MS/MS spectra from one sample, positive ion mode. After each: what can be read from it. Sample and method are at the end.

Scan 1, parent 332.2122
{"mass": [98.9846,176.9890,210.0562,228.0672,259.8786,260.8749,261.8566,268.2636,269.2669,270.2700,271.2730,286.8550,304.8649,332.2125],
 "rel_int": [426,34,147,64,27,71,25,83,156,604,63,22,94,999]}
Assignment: No annotation. RT = 275 s

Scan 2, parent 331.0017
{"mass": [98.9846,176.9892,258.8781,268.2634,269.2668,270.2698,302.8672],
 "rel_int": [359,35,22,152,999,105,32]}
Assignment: No confident match or formula. RT = 276 s

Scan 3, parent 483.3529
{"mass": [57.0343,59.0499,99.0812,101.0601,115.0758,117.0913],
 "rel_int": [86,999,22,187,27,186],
 "ion": ["C3H5O+","C3H7O+","C6H11O+","","C6H11O2+","C6H13O2+"]}
Assignment: [M+H]+ of PPG (8) (C24H50O9); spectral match. CC(O)COC(C)COC(C)COC(C)COC(C)COC(C)COC(C)COC(C)CO. RT = 277 s

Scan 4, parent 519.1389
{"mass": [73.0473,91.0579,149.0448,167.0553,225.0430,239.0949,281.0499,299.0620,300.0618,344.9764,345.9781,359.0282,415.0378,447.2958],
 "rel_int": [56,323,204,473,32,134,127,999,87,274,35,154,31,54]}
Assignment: Unknown. RT = 277 s

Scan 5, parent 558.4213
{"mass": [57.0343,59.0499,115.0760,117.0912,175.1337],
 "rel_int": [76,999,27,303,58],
 "ion": ["C3H5O+","C3H7O+","","C6H13O2+","C9H19O3+"]}
Assignment: [M+NH4]+ of C27H56O10: PPG (9), CC(O)COC(C)COC(C)COC(C)COC(C)COC(C)COC(C)COC(C)COC(C)CO, or an isomer much like it. (p = 0.93). RT = 278 s.
Possible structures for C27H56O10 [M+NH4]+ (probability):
PPG (9), CC(O)COC(C)COC(C)COC(C)COC(C)COC(C)COC(C)COC(C)COC(C)CO, p=0.49
something else, p=0.51

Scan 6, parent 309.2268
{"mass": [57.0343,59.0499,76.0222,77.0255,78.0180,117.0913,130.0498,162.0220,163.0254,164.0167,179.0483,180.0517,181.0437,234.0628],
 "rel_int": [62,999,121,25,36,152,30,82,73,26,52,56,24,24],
 "ion": ["C3H5O+","C3H7O+","","","","C6H13O2+","","","","","","","",""]}
Assignment: Ion C15H33O6+, likely [M+H]+ of C15H32O6; structure open. (p = 0.98). RT = 278 s

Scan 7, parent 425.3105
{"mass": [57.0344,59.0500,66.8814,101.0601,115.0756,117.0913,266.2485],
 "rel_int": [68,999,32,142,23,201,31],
 "ion": ["C3H5O+","C3H7O+","","","C6H11O2+","C6H13O2+",""]}
Assignment: Level 2: PPG (7) | C21H44O8 | [M+H]+ | C(C)(COC(C)COC(C)COC(C)COC(C)CO)OCC(C)OCC(C)O. RT = 279 s

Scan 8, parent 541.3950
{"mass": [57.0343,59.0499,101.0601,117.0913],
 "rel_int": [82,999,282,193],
 "ion": ["C3H5O+","C3H7O+","","C6H13O2+"]}
Assignment: [M+H]+, C27H56O10, CC(O)COC(C)COC(C)COC(C)COC(C)COC(C)COC(C)COC(C)COC(C)CO, PPG (9) [level 2]. RT = 280 s

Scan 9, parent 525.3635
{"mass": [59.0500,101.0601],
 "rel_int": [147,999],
 "ion": ["C3H7O+","C5H9O2+"]}
Assignment: Ion formula C26H53O10+; adduct and structure open. (p = 0.94). RT = 280 s

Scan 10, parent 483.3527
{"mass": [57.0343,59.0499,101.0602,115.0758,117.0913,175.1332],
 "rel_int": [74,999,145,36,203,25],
 "ion": ["C3H5O+","C3H7O+","","C6H11O2+","C6H13O2+","C9H19O3+"]}
Assignment: Putatively PPG (8) (C24H50O9, [M+H]+): CC(O)COC(C)COC(C)COC(C)COC(C)COC(C)COC(C)COC(C)CO. RT = 282 s

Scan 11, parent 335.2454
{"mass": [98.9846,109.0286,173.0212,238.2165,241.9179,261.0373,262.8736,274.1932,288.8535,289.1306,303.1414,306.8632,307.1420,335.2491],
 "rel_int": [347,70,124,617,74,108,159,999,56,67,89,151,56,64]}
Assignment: No confident match or formula. RT = 284 s

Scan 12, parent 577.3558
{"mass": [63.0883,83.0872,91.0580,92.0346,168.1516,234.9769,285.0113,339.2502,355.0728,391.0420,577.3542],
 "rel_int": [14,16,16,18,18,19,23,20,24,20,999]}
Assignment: Unknown. RT = 284 s

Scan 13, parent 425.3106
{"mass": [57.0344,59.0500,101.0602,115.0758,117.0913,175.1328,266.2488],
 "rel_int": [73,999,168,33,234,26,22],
 "ion": ["C3H5O+","C3H7O+","","C6H11O2+","C6H13O2+","C9H19O3+",""]}
Assignment: [M+H]+ of PPG (7) (C21H44O8); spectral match. CC(O)COC(C)COC(C)COC(C)COC(C)COC(C)COC(C)CO. RT = 285 s

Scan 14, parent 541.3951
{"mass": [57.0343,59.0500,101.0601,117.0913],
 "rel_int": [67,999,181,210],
 "ion": ["C3H5O+","C3H7O+","","C6H13O2+"]}
Assignment: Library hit: PPG (9); C27H56O10; [M+H]+; C(C)(COC(C)COC(C)COC(C)COC(C)CO)OCC(C)OCC(C)OCC(C)OCC(C)O. RT = 286 s

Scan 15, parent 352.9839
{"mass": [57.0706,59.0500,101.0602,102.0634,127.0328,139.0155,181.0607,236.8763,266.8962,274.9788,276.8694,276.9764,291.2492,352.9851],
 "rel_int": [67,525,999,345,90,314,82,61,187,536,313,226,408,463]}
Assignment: Unassigned. RT = 286 s

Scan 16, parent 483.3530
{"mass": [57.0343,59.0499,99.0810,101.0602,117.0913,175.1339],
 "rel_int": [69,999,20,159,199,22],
 "ion": ["C3H5O+","C3H7O+","C6H11O+","","C6H13O2+","C9H19O3+"]}
Assignment: Neutral formula C24H50O9 ([M+H]+); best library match PPG (8), SMILES O(CC(C)OCC(C)O)C(C)COC(C)COC(C)COC(C)COC(C)COC(C)CO. RT = 288 s

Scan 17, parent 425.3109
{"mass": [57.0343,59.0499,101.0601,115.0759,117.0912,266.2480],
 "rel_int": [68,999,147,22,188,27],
 "ion": ["C3H5O+","C3H7O+","","C6H11O2+","C6H13O2+",""]}
Assignment: [M+H]+ of PPG (7) (C21H44O8); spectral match. CC(O)COC(C)COC(C)COC(C)COC(C)COC(C)COC(C)CO A positional isomer or stereoisomer could give the same spectrum. RT = 290 s

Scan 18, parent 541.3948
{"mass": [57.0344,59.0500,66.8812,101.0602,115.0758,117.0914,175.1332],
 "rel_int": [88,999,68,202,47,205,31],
 "ion": ["C3H5O+","C3H7O+","","","C6H11O2+","C6H13O2+","C9H19O3+"]}
Assignment: [M+H]+, C27H56O10, CC(O)COC(C)COC(C)COC(C)COC(C)COC(C)COC(C)COC(C)COC(C)CO, PPG (9) [level 2]. RT = 291 s

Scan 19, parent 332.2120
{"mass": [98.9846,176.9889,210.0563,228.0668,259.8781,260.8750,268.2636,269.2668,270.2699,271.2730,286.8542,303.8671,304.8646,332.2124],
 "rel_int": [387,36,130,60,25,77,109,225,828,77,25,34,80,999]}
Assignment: Unknown. RT = 293 s

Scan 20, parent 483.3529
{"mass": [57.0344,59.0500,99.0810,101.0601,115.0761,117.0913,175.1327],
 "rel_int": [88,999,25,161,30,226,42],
 "ion": ["C3H5O+","C3H7O+","C6H11O+","","C6H11O2+","C6H13O2+","C9H19O3+"]}
Assignment: C24H50O9, seen as [M+H]+. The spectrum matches PPG (8), CC(O)COC(C)COC(C)COC(C)COC(C)COC(C)COC(C)COC(C)CO (MSI level 2). RT = 293 s

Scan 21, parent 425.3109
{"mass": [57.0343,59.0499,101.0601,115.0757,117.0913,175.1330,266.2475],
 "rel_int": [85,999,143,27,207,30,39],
 "ion": ["C3H5O+","C3H7O+","","C6H11O2+","C6H13O2+","C9H19O3+",""]}
Assignment: C21H44O8, seen as [M+H]+. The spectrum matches PPG (7), CC(O)COC(C)COC(C)COC(C)COC(C)COC(C)COC(C)CO (MSI level 2). RT = 296 s

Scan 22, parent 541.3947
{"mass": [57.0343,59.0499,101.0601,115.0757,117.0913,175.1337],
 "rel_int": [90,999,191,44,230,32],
 "ion": ["C3H5O+","C3H7O+","","C6H11O2+","C6H13O2+","C9H19O3+"]}
Assignment: Neutral formula C27H56O10 ([M+H]+); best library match PPG (9), SMILES CC(COC(C)COC(C)COC(C)COC(C)CO)OCC(C)OCC(C)OCC(C)OCC(C)O. RT = 297 s

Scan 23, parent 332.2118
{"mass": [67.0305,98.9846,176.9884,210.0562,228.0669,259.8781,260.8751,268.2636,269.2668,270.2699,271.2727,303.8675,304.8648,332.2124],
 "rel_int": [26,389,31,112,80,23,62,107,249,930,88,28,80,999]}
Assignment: Not annotated. RT = 298 s

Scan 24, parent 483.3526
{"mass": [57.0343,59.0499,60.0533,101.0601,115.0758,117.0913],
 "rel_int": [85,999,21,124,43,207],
 "ion": ["C3H5O+","C3H7O+","","","C6H11O2+","C6H13O2+"]}
Assignment: [M+H]+ of PPG (8) (C24H50O9); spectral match. CC(O)COC(C)COC(C)COC(C)COC(C)COC(C)COC(C)COC(C)CO. RT = 299 s

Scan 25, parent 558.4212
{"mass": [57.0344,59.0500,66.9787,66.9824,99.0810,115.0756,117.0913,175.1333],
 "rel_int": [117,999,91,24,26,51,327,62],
 "ion": ["C3H5O+","C3H7O+","","","","C6H11O2+","C6H13O2+","C9H19O3+"]}
Assignment: [M+NH4]+ of C27H56O10: PPG (9), CC(O)COC(C)COC(C)COC(C)COC(C)COC(C)COC(C)COC(C)COC(C)CO, or an isomer much like it. (p = 0.93). RT = 300 s.
Possible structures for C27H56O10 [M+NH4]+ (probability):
PPG (9), CC(O)COC(C)COC(C)COC(C)COC(C)COC(C)COC(C)COC(C)COC(C)CO, p=0.48
something else, p=0.52

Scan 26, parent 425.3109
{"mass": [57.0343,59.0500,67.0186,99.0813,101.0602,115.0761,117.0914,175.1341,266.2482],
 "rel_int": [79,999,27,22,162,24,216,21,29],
 "ion": ["C3H5O+","C3H7O+","","C6H11O+","","C6H11O2+","C6H13O2+","C9H19O3+",""]}
Assignment: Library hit: PPG (7); C21H44O8; [M+H]+; CC(O)COC(C)COC(C)COC(C)COC(C)COC(C)COC(C)CO. RT = 302 s

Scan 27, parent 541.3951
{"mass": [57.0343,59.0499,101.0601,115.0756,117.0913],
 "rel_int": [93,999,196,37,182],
 "ion": ["C3H5O+","C3H7O+","","C6H11O2+","C6H13O2+"]}
Assignment: PPG (9), C27H56O10, [M+H]+, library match (level 2). SMILES O(CC(C)OCC(C)OCC(C)O)C(C)COC(C)COC(C)COC(C)COC(C)COC(C)CO. RT = 302 s

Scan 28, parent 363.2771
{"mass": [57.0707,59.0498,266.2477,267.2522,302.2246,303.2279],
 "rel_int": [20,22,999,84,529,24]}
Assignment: No annotation. RT = 303 s

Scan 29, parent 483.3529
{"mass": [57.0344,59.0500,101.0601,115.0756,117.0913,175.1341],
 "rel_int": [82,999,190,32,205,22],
 "ion": ["C3H5O+","C3H7O+","","C6H11O2+","C6H13O2+","C9H19O3+"]}
Assignment: Putatively PPG (8) (C24H50O9, [M+H]+): CC(O)COC(C)COC(C)COC(C)COC(C)COC(C)COC(C)COC(C)CO. RT = 304 s

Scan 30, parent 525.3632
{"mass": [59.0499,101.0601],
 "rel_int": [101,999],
 "ion": ["C3H7O+","C5H9O2+"]}
Assignment: Ion formula C26H53O10+; adduct and structure open. (p = 0.91). RT = 307 s.
Possible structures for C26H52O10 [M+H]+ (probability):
CC(=O)OCCCOCCCOCCCOCCCOCCCOCCCOCCCOCCCO, p=0.20
CCCCCCCOCCOCCOCCOCCOCCOCCOCCOCCC(=O)OCC, p=0.07
something else, p=0.73

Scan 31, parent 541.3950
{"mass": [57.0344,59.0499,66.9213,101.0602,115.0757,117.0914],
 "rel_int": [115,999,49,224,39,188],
 "ion": ["C3H5O+","C3H7O+","","","C6H11O2+","C6H13O2+"]}
Assignment: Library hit: PPG (9); C27H56O10; [M+H]+; C(C)(O)COC(C)COC(C)COC(C)COC(C)COC(C)COC(C)COC(C)COC(C)CO. Isomers are not excluded. RT = 308 s

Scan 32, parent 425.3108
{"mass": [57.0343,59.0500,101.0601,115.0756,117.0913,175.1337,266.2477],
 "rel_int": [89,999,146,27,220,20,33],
 "ion": ["C3H5O+","C3H7O+","","C6H11O2+","C6H13O2+","C9H19O3+",""]}
Assignment: Level 2: PPG (7) | C21H44O8 | [M+H]+ | CC(O)COC(C)COC(C)COC(C)COC(C)COC(C)COC(C)CO. RT = 308 s

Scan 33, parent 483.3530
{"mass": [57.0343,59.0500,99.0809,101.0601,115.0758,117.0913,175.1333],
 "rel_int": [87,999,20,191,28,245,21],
 "ion": ["C3H5O+","C3H7O+","C6H11O+","","C6H11O2+","C6H13O2+","C9H19O3+"]}
Assignment: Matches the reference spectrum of PPG (8). Formula C24H50O9, ion [M+H]+, structure O(CC(C)O)C(C)COC(C)COC(C)COC(C)COC(C)COC(C)COC(C)CO. RT = 310 s

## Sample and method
Source: Bathymodiolus brooksi
Mass spectrometer: Q Exactive
Preparation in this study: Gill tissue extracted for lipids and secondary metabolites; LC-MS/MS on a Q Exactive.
Sample: material: gill tissue
Study: Bathymodiolus comp
